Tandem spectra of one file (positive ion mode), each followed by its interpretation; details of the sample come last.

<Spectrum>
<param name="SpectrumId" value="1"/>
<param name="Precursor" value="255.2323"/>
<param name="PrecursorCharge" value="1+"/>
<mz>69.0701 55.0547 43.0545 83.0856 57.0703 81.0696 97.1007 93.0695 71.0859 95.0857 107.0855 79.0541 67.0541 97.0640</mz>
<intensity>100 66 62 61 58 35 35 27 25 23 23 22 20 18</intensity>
<ann>"C5H9+ loss of C11H22O2" "C4H7+" "C3H7+" "C6H11+ loss of C10H20O2" "C4H9+ loss of C12H22O2" "C6H9+ loss of C10H22O2" "C7H13+ loss of C9H18O2" "C7H9+ loss of C9H22O2" "C5H11+ loss of C11H20O2" "C7H11+ loss of C9H20O2" "C8H11+ loss of C8H20O2" "C6H7+ loss of C10H24O2" "C5H7+ loss of C11H24O2" "C6H9O+ loss of C10H22O"</ann>
</Spectrum>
Composition C16H31O2+; not identified further. Confidence 1.00.

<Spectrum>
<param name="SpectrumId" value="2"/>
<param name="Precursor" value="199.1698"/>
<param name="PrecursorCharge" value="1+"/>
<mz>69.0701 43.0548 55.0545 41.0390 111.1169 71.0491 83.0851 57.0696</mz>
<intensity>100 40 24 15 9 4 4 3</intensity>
<ann>"C5H9+ loss of C7H14O2" "C3H7+ loss of C9H16O2" "C4H7+ loss of C8H16O2" "C3H5+ loss of C9H18O2" "C8H15+ loss of C4H8O2" "C4H7O+ loss of C8H16O" "" ""</ann>
</Spectrum>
Composition C12H23O2+; not identified further. Confidence 1.00.

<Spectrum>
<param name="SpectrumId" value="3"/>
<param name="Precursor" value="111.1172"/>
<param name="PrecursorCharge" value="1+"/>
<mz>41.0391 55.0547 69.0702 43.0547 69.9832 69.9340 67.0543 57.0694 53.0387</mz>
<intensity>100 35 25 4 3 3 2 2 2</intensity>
<ann>"C3H5+ loss of C5H10" "C4H7+ loss of C4H8" "C5H9+ loss of C3H6" "" "" "" "" "" ""</ann>
</Spectrum>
Composition C8H15+; not identified further. May be an in-source fragment. Confidence 1.00.

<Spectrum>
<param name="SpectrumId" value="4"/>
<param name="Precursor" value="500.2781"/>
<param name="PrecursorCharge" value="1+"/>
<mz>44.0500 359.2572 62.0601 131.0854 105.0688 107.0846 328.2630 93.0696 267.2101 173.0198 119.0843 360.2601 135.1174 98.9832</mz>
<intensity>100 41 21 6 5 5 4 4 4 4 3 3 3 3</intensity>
<ann>"C2H6N+" "C23H35O3+ loss of C2H8NO4P" "C2H8NO+" "C10H11+" "C8H9+" "C8H11+" "C22H34NO+ loss of C3H9O6P" "C7H9+" "" "" "" "" "" ""</ann>
</Spectrum>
Level 3: LPE 20:5 | C25H42NO7P | [M+H]+.

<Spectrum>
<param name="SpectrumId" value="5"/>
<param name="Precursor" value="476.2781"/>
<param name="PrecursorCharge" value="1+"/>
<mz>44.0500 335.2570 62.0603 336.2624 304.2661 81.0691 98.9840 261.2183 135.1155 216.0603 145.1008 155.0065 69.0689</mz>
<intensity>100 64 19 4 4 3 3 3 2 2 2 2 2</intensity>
<ann>"C2H6N+" "C21H35O3+ loss of C2H8NO4P" "C2H8NO+" "" "" "" "" "" "" "" "" "" ""</ann>
</Spectrum>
[M+H]+ of LPE 18:3, C23H42NO7P (rule-based lipid annotation). The chain is known only by its carbons and double bonds.

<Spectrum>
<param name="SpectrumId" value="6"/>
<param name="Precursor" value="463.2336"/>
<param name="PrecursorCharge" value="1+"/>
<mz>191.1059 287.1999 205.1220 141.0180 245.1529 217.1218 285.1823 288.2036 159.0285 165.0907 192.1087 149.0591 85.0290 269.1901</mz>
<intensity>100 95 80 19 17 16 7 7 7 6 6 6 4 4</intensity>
<ann>"C12H15O2+" "C19H27O2+ loss of C6H8O6" "C13H17O2+" "C6H5O4+" "C16H21O2+" "C14H17O2+" "" "" "C6H7O5+" "C10H13O2+" "" "C9H9O2+" "C4H5O2+" "C19H25O+ loss of C6H10O7"</ann>
</Spectrum>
Composition C25H35O8+; not identified further. Confidence 0.98.

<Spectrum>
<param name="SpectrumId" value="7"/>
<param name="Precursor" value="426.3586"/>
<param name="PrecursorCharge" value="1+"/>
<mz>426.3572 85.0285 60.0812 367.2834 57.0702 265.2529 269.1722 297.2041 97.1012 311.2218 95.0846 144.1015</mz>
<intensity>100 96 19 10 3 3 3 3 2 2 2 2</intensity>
<ann>"C25H48NO4+ (precursor)" "C4H5O2+" "C3H10N+" "C22H39O4+ loss of C3H9N" "" "" "" "" "" "" "" ""</ann>
</Spectrum>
Composition C25H48NO4+; not identified further. Confidence 1.00.

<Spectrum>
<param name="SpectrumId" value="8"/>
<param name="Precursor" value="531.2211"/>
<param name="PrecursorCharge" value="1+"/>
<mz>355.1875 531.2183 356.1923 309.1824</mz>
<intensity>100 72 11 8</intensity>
<ann>"C20H28NaO4+ loss of C6H8O6" "C26H36NaO10+ (precursor)" "" "C19H26NaO2+"</ann>
</Spectrum>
Ion C26H36NaO10+, likely [M+Na]+ of C26H36O10; structure open. Confidence 0.98.

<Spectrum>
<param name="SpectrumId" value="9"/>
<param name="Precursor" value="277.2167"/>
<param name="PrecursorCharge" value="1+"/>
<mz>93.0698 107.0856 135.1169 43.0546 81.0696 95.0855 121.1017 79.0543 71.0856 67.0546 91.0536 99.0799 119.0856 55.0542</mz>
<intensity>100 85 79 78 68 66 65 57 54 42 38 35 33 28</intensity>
<ann>"C7H9+ loss of C11H20O2" "C8H11+ loss of C10H18O2" "C10H15+ loss of C8H14O2" "C3H7+" "C6H9+ loss of C12H20O2" "C7H11+ loss of C11H18O2" "C9H13+ loss of C9H16O2" "C6H7+ loss of C12H22O2" "C5H11+" "C5H7+" "C7H7+ loss of C11H22O2" "C6H11O+ loss of C12H18O" "C9H11+ loss of C9H18O2" "C4H7+"</ann>
</Spectrum>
Composition C18H29O2+; not identified further. Class: Fatty Acyls. Confidence 1.00.

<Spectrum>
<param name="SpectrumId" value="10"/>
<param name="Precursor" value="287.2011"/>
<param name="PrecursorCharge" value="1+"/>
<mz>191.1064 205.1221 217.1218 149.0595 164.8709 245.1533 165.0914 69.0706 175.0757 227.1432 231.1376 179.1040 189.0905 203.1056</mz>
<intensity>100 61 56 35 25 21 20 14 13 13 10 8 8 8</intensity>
<ann>"C12H15O2+ loss of C7H12" "C13H17O2+ loss of C6H10" "C14H17O2+ loss of C5H10" "C9H9O2+ loss of C10H18" "" "C16H21O2+ loss of C3H6" "C10H13O2+ loss of C9H14" "C5H9+" "C11H11O2+ loss of C8H16" "C16H19O+ loss of C3H8O" "C15H19O2+ loss of C4H8" "" "C12H13O2+ loss of C7H14" "C13H15O2+ loss of C6H12"</ann>
</Spectrum>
Composition C19H27O2+; not identified further. Confidence 0.99.

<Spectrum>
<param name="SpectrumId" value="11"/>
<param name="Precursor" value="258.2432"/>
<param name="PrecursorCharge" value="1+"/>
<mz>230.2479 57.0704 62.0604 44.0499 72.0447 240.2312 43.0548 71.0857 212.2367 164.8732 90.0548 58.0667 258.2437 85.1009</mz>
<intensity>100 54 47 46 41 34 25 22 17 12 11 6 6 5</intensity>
<ann>"C14H32NO+ loss of CO" "C4H9+" "C2H8NO+ loss of C13H24O" "C2H6N+" "C3H6NO+ loss of C12H26O" "C15H30NO+ loss of H2O" "C3H7+" "C5H11+ loss of C10H21NO2" "C14H30N+ loss of CH2O2" "" "C3H8NO2+ loss of C12H24" "" "C15H32NO2+ (precursor)" "C6H13+ loss of C9H19NO2"</ann>
</Spectrum>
[M+H]+ of NAE 13:0, C15H31NO2 (rule-based lipid annotation).

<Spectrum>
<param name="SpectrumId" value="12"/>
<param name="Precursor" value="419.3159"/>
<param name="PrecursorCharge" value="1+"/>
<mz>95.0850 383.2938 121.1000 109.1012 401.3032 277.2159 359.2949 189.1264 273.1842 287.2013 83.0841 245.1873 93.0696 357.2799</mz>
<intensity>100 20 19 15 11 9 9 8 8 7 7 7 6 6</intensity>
<ann>"C7H11+" "C26H39O2+ loss of 2 H2O" "" "C8H13+" "C26H41O3+ loss of H2O" "C18H29O2+ loss of C8H14O2" "C24H39O2+ loss of C2H4O2" "C13H17O+" "C18H25O2+ loss of C8H18O2" "C19H27O2+ loss of C7H16O2" "" "" "C7H9+" "C24H37O2+ loss of C2H6O2"</ann>
</Spectrum>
Composition C26H43O4+; not identified further. Confidence 0.99.

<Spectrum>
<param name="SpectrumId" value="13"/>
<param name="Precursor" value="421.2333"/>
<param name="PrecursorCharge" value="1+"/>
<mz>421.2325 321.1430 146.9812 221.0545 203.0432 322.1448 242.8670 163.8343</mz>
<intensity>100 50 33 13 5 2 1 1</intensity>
<ann>"C18H39NaO7P+ (precursor)" "C12H27NaO6P+ loss of C6H12O" "C2H5NaO4P+" "C6H15NaO5P+" "" "" "" ""</ann>
</Spectrum>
Ion C18H39NaO7P+, likely [M+Na]+ of C18H39O7P; structure open. Confidence 0.99.
Possible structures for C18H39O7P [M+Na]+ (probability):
  Tri(butoxyethyl)phosphate, CCCCOCCOP(=O)(OCCOCCCC)OCCOCCCC: 0.17
  something else: 0.83

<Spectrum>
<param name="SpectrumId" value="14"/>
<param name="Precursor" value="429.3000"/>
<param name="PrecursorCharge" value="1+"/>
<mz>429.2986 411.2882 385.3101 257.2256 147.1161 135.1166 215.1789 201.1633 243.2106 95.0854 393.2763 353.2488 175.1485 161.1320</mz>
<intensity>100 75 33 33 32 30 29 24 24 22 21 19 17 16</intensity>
<ann>"C27H41O4+ (precursor)" "C27H39O3+ loss of H2O" "C26H41O2+ loss of CO2" "C19H29+ loss of C8H12O4" "C11H15+" "C10H15+" "C16H23+" "C15H21+" "C18H27+ loss of C9H14O4" "C7H11+" "" "" "C13H19+" "C12H17+"</ann>
</Spectrum>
Composition C27H41O4+; not identified further. Confidence 0.98.

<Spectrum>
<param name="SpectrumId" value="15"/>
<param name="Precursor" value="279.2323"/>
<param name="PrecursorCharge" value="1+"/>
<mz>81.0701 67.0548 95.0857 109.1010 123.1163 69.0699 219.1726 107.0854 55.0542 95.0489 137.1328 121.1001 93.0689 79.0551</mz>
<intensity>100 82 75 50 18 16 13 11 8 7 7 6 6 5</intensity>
<ann>"C6H9+ loss of C12H22O2" "C5H7+" "C7H11+ loss of C11H20O2" "C8H13+ loss of C10H18O2" "C9H15+ loss of C9H16O2" "C5H9+" "" "C8H11+ loss of C10H20O2" "C4H7+" "C6H7O+ loss of C12H24O" "C10H17+ loss of C8H14O2" "C9H13+ loss of C9H18O2" "C7H9+ loss of C11H22O2" "C6H7+"</ann>
</Spectrum>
Composition C18H31O2+; not identified further. Confidence 1.00.

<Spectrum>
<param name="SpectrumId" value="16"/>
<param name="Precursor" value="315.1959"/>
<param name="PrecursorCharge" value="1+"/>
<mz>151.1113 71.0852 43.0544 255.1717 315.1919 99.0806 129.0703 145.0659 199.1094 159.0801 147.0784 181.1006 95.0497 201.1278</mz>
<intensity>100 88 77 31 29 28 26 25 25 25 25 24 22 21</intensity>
<ann>"C10H15O+ loss of C10H12O2" "C5H11+" "C3H7+" "" "C20H27O3+ (precursor)" "C6H11O+" "C10H9+ loss of C10H18O3" "" "" "C11H11O+ loss of C9H16O2" "" "C14H13+ loss of C6H14O3" "C6H7O+" "C14H17O+ loss of C6H10O2"</ann>
</Spectrum>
Composition C20H27O3+; not identified further. Confidence 0.99.

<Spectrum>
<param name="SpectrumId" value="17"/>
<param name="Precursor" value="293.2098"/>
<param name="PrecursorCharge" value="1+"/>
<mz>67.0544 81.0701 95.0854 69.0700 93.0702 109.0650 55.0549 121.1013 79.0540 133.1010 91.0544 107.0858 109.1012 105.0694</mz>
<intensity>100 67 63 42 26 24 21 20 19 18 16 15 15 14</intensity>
<ann>"C5H7+" "C6H9+" "C7H11+ loss of C11H18O3" "C5H9+" "C7H9+" "C7H9O+ loss of C11H20O2" "C4H7+" "C9H13+ loss of C9H16O3" "C6H7+" "C10H13+ loss of C8H16O3" "C7H7+" "C8H11+ loss of C10H18O3" "C8H13+ loss of C10H16O3" "C8H9+ loss of C10H20O3"</ann>
</Spectrum>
Composition C18H29O3+; not identified further. Class: Fatty Acyls. Confidence 1.00.

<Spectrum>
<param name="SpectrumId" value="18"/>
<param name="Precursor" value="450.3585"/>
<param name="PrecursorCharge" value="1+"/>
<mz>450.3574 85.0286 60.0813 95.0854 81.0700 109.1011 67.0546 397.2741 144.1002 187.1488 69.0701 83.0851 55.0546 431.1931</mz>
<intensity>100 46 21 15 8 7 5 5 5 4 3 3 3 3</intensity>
<ann>"C27H48NO4+ (precursor)" "C4H5O2+" "C3H10N+" "C7H11+" "C6H9+" "C8H13+" "C5H7+" "" "" "C14H19+" "C5H9+" "C6H11+" "C4H7+" ""</ann>
</Spectrum>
Composition C27H48NO4+; not identified further. Confidence 1.00.

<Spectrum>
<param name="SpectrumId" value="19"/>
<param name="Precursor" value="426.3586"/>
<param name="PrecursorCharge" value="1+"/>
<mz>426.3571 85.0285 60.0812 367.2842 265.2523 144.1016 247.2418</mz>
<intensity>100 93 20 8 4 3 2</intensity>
<ann>"C25H48NO4+ (precursor)" "C4H5O2+" "C3H10N+" "C22H39O4+ loss of C3H9N" "C18H33O+ loss of C7H15NO3" "" ""</ann>
</Spectrum>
Composition C25H48NO4+; not identified further. Class: Fatty Acyls. Confidence 1.00.

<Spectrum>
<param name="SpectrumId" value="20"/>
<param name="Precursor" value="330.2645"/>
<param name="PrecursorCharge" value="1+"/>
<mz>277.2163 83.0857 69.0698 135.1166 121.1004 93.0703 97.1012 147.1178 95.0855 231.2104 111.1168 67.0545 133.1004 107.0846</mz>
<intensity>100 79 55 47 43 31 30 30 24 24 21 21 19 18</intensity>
<ann>"C18H29O2+ loss of 2 H2O + NH3" "C6H11+" "C5H9+" "C10H15+ loss of C8H21NO4" "C9H13+" "C7H9+" "C7H13+" "" "C7H11+" "C17H27+ loss of CH9NO4" "C8H15+" "C5H7+" "C10H13+ loss of C8H23NO4" "C8H11+"</ann>
</Spectrum>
Composition C18H36NO4+; not identified further. Confidence 1.00.

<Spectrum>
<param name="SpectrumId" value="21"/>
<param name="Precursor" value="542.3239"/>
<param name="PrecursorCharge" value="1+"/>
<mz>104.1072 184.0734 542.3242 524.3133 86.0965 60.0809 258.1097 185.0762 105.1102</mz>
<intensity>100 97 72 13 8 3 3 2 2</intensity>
<ann>"C5H14NO+" "C5H15NO4P+" "C28H49NO7P+ (precursor)" "C28H47NO6P+ loss of H2O" "C5H12N+" "" "" "" ""</ann>
</Spectrum>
Fragments are those of a lysophosphatidylcholine. Mass fits LPC 20:5, C28H48NO7P, as [M+H]+. Double-bond position and branching are not determined.

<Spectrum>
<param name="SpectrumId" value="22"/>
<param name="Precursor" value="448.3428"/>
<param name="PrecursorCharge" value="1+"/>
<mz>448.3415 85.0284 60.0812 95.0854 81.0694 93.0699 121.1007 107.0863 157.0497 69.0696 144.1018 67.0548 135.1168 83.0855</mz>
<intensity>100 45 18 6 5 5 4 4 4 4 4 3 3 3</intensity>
<ann>"C27H46NO4+ (precursor)" "C4H5O2+" "C3H10N+" "C7H11+" "C6H9+" "C7H9+" "C9H13+" "C8H11+" "C7H9O4+" "C5H9+" "C7H14NO2+" "C5H7+" "C10H15+" "C6H11+"</ann>
</Spectrum>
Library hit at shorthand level: CAR 20:4 | C27H45NO4 | [M+H]+.

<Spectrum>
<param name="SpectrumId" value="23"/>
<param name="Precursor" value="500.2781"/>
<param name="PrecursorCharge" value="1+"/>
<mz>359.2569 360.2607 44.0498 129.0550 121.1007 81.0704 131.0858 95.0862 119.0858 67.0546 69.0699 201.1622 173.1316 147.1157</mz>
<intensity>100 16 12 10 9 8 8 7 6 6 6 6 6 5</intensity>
<ann>"C23H35O3+ loss of C2H8NO4P" "" "C2H6N+" "C6H9O3+" "C9H13+" "C6H9+" "C10H11+" "C7H11+" "C9H11+" "C5H7+" "C5H9+" "" "C13H17+" "C11H15+"</ann>
</Spectrum>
Level 3: LPE 20:5 | C25H42NO7P | [M+H]+. Double-bond position and branching are not determined.

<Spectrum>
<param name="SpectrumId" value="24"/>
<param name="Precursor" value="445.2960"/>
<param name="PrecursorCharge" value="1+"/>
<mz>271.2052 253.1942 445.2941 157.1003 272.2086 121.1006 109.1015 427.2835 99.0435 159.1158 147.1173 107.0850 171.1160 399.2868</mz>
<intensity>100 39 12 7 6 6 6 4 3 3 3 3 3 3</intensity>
<ann>"C19H27O+ loss of C8H14O4" "C19H25+ loss of C8H16O5" "C27H41O5+ (precursor)" "C12H13+" "" "C9H13+" "C8H13+" "C27H39O4+ loss of H2O" "" "" "" "" "" ""</ann>
</Spectrum>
Composition C27H41O5+; not identified further. Confidence 1.00.

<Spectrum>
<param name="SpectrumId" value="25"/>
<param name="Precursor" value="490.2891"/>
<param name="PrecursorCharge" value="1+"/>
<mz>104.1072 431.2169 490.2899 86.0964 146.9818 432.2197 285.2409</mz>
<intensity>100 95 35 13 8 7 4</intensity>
<ann>"C5H14NO+" "C19H37NaO7P+ loss of C3H9N" "C22H46NNaO7P+ (precursor)" "C5H12N+" "C2H5NaO4P+" "" "C17H33O3+"</ann>
</Spectrum>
LPC 14:0, C22H46NO7P, [M+Na]+ (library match). The spectrum gives chain length, not branching or attachment site. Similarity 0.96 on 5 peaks.

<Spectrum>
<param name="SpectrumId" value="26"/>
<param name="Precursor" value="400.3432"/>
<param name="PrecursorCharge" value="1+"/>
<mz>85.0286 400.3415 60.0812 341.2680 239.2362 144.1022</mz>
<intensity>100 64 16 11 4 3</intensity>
<ann>"C4H5O2+" "C23H46NO4+ (precursor)" "C3H10N+" "C20H37O4+ loss of C3H9N" "" ""</ann>
</Spectrum>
Composition C23H46NO4+; not identified further. Confidence 1.00.

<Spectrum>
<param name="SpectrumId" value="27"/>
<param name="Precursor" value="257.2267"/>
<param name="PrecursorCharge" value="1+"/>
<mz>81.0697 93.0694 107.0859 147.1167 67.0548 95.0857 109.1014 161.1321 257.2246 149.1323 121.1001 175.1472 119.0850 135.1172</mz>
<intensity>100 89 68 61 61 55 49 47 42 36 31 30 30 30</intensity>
<ann>"C6H9+ loss of C13H20" "C7H9+ loss of C12H20" "C8H11+ loss of C11H18" "C11H15+ loss of C8H14" "C5H7+ loss of C14H22" "C7H11+ loss of C12H18" "C8H13+ loss of C11H16" "C12H17+ loss of C7H12" "C19H29+ (precursor)" "C11H17+ loss of C8H12" "C9H13+ loss of C10H16" "C13H19+ loss of C6H10" "C9H11+ loss of C10H18" "C10H15+ loss of C9H14"</ann>
</Spectrum>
Composition C19H29+; not identified further. Confidence 1.00.
Possible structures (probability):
  Androstane-3,17-diol, CC12CCC3C(CCC4CC(O)CCC43C)C1CCC2O as [M+H-2H2O]+: 0.17
  CC12CCCC1C1CC=C3CC(O)CCC3(C)C1CC2 as [M+H-H2O]+: 0.09
  CC12CCCC=C1CCC1C2CCC2(C)C(O)CCC12 as [M+H-H2O]+: 0.09
  something else: 0.65

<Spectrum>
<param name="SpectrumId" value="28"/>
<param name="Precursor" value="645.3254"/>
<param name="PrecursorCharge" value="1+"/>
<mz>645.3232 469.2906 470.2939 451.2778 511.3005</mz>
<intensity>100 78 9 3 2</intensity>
<ann>"C33H50NaO11+ (precursor)" "C27H42NaO5+ loss of C6H8O6" "" "" ""</ann>
</Spectrum>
Ion C33H50NaO11+, likely [M+Na]+ of C33H50O11; structure open. Confidence 0.92.

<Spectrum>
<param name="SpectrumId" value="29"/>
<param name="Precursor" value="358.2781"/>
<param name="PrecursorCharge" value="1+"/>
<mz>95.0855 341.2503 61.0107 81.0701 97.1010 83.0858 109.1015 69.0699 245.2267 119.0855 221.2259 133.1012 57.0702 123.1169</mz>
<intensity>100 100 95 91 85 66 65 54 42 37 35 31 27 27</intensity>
<ann>"C7H11+" "C20H37O2S+ loss of NH3" "C2H5S+" "C6H9+" "C7H13+" "C6H11+" "C8H13+" "C5H9+" "C18H29+ loss of C2H11NO2S" "C9H11+" "C16H29+ loss of C4H11NO2S" "C10H13+" "C4H9+" "C9H15+"</ann>
</Spectrum>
Ion C20H40NO2S+; neutral C20H39NO2S, RDBE 2; structure open.

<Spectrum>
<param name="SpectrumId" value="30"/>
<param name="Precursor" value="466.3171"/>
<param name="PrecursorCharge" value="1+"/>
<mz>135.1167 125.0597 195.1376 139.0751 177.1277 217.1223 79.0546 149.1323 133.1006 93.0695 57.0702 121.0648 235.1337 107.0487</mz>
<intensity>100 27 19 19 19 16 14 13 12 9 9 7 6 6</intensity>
<ann>"C10H15+" "C7H9O2+" "C12H19O2+" "C8H11O2+" "C12H17O+" "C14H17O2+" "C6H7+" "C11H17+" "C10H13+" "C7H9+" "C4H9+" "C8H9O+" "C14H19O3+" "C7H7O+"</ann>
</Spectrum>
Composition C26H44NO6+; not identified further. Confidence 0.91.

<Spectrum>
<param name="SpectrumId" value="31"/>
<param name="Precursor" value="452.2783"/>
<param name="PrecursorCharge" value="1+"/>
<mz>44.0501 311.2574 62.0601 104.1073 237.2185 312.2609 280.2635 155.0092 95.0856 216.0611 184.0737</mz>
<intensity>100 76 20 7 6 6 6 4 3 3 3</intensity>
<ann>"C2H6N+" "C19H35O3+ loss of C2H8NO4P" "C2H8NO+" "" "" "" "C18H34NO+ loss of C3H9O6P" "" "" "" ""</ann>
</Spectrum>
Level 3: LPE 16:1 | C21H42NO7P | [M+H]+. The chain is known only by its carbons and double bonds.

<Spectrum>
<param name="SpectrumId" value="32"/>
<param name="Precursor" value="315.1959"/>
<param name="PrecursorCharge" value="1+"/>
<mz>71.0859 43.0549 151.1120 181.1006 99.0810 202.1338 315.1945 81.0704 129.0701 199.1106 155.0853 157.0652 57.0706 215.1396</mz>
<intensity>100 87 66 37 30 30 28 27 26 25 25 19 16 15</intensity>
<ann>"C5H11+" "C3H7+" "C10H15O+ loss of C10H12O2" "C14H13+ loss of C6H14O3" "C6H11O+" "" "C20H27O3+ (precursor)" "C6H9+" "C10H9+ loss of C10H18O3" "C14H15O+ loss of C6H12O2" "C12H11+ loss of C8H16O3" "C11H9O+ loss of C9H18O2" "C4H9+" ""</ann>
</Spectrum>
Composition C20H27O3+; not identified further. Confidence 0.99.

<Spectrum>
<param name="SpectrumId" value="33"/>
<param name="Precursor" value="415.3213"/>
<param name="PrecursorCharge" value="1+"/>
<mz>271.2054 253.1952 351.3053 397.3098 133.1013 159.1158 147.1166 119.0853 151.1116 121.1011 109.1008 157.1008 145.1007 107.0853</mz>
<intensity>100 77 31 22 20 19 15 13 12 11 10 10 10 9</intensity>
<ann>"C19H27O+ loss of C8H16O2" "C19H25+ loss of C8H18O3" "C26H39+ loss of CH2O2 + H2O" "C27H41O2+ loss of H2O" "C10H13+" "C12H15+" "C11H15+" "C9H11+" "C10H15O+" "C9H13+" "C8H13+" "C12H13+" "C11H13+" "C8H11+"</ann>
</Spectrum>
Ion C27H43O3+, likely [M+H]+ of C27H42O3; structure open. Confidence 0.82.
Possible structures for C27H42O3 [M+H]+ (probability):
  Pseudodiosgenin, CC1=C(CCC(C)CO)OC2CC3C4CC=C5CC(O)CCC5(C)C4CCC3(C)C12: 0.29
  diosgenin, CC1CCC2(OC1)OC1CC3C4CC=C5CC(O)CCC5(C)C4CCC3(C)C1C2C: 0.17
  CC(C)CCCC1C(=O)OCC23CCC4C(CC=C5CC(O)CCC54C)C2CCC13: 0.14
  CC1CCC2(OC1)OC1CC3C4CC=C5CC(O)CCC5(C)C4CCC3C1(C)C2C: 0.04
  something else: 0.36

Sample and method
Species: Homo sapiens
Acquired on: 6545 Q-TOF LC/MS
Sample metadata: dose: 15 uL injection
Dataset: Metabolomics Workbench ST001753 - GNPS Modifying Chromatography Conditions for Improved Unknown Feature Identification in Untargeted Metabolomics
